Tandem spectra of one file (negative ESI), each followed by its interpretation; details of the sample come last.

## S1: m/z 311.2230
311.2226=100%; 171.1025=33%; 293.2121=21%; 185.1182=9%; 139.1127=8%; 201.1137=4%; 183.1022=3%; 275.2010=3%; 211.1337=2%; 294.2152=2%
The ion is C18H31O4-. (p = 1.00). It comes off at 767 s. Collision energy 30.
Fragment ions: m/z 311.2226 precursor | m/z 293.2121 C18H29O3- (H2O lost) | m/z 275.2010 C18H27O2- (2 H2O lost) | m/z 211.1337 C12H19O3- | m/z 201.1137 C10H17O4- | m/z 185.1182 C10H17O3- | m/z 183.1022 C10H15O3- | m/z 171.1025 C9H15O3- | m/z 139.1127 C9H15O-

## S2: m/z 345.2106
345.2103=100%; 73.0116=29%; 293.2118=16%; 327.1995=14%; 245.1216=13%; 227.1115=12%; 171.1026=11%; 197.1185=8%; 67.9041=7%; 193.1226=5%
C18H33O4S-; most likely C18H34O4S as [M-H]-. No structure assigned. Likely class: Fatty Acyls. (p = 0.98). It comes off at 773 s. Collision energy 30.
Fragment ions: m/z 345.2103 precursor | m/z 327.1995 C18H31O3S- (H2O lost) | m/z 293.2118 C18H29O3- (H4OS lost) | m/z 245.1216 C12H21O3S- | m/z 227.1115 C12H19O2S- | m/z 197.1185 C11H17O3- | m/z 193.1226 C12H17O2- | m/z 171.1026 C9H15O3- | m/z 73.0116 C3H5S-

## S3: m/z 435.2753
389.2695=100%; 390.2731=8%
The ion is C25H39O6-. Likely class: Steroids and steroid derivatives. (p = 1.00). It comes off at 771 s. Collision energy 30.
Fragment ions: m/z 389.2695 C24H37O4- (CH2O2 lost)

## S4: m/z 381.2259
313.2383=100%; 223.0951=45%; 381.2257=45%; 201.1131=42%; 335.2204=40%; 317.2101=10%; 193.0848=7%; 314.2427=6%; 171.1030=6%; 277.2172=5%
The ion is C19H34NaO6-. Likely class: Fatty Acyls. This ion alone may not settle the call. (p = 0.95). It comes off at 768 s. Collision energy 30.
Fragment ions: m/z 381.2257 precursor | m/z 335.2204 C18H32NaO4- (CH2O2 lost) | m/z 317.2101 C18H30NaO3- (CH2O2 + H2O lost) | m/z 313.2383 C18H33O4- (CHNaO2 lost) | m/z 277.2172 C18H29O2- | m/z 223.0951 C10H16NaO4- | m/z 201.1131 C10H17O4- | m/z 193.0848 C9H14NaO3- | m/z 171.1030 C9H15O3-

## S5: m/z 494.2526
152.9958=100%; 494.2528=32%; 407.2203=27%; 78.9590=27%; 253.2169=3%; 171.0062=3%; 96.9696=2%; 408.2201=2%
Lipid LPS 16:1 (C22H42NO9P, [M-H]-); chains and positions are not fixed. (p = 0.90). It comes off at 773 s. Collision energy 30.
Fragment ions: m/z 494.2528 precursor | m/z 407.2203 C19H36O7P- (C3H5NO2 lost) | m/z 152.9958 C3H6O5P- | m/z 78.9590 O3P-

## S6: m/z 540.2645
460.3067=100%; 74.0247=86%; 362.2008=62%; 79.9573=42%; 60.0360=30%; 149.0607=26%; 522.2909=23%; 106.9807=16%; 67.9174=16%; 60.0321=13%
C27H42NO8S-; most likely C27H43NO8S as [M-H]-. No structure assigned. Likely class: Carboxylic acids and derivatives. (p = 0.96). It comes off at 771 s. Collision energy 30.
Fragment ions: m/z 460.3067 C27H42NO5- (SO3 lost) | m/z 362.2008 C17H32NO5S- | m/z 149.0607 C9H9O2- | m/z 106.9807 C2H3O3S- | m/z 74.0247 C2H4NO2-

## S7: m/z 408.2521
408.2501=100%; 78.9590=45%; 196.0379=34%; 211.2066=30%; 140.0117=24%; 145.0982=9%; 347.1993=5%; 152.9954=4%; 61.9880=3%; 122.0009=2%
The ion is C19H39NO6P-. Likely class: Glycerophospholipids. (p = 1.00). It comes off at 771 s. Collision energy 30.
Fragment ions: m/z 408.2501 precursor | m/z 347.1993 C17H32O5P- (C2H7NO lost) | m/z 211.2066 C14H27O- | m/z 196.0379 C5H11NO5P- | m/z 152.9954 C3H6O5P- | m/z 140.0117 C2H7NO4P- | m/z 122.0009 C2H5NO3P- | m/z 78.9590 O3P-

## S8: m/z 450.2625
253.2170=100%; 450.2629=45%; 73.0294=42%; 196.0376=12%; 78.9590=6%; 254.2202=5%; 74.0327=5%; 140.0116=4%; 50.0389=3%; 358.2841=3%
[M-H]- of LPE 16:1, C21H42NO7P (rule-based lipid annotation). Double-bond position and branching are not determined. It comes off at 774 s. Collision energy 30.
Fragment ions: m/z 450.2629 precursor | m/z 253.2170 C16H29O2- | m/z 196.0376 C5H11NO5P- | m/z 78.9590 O3P- | m/z 73.0294 C3H5O2-

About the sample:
Mass spectrometer: Thermo Scientific Q Exactive Plus
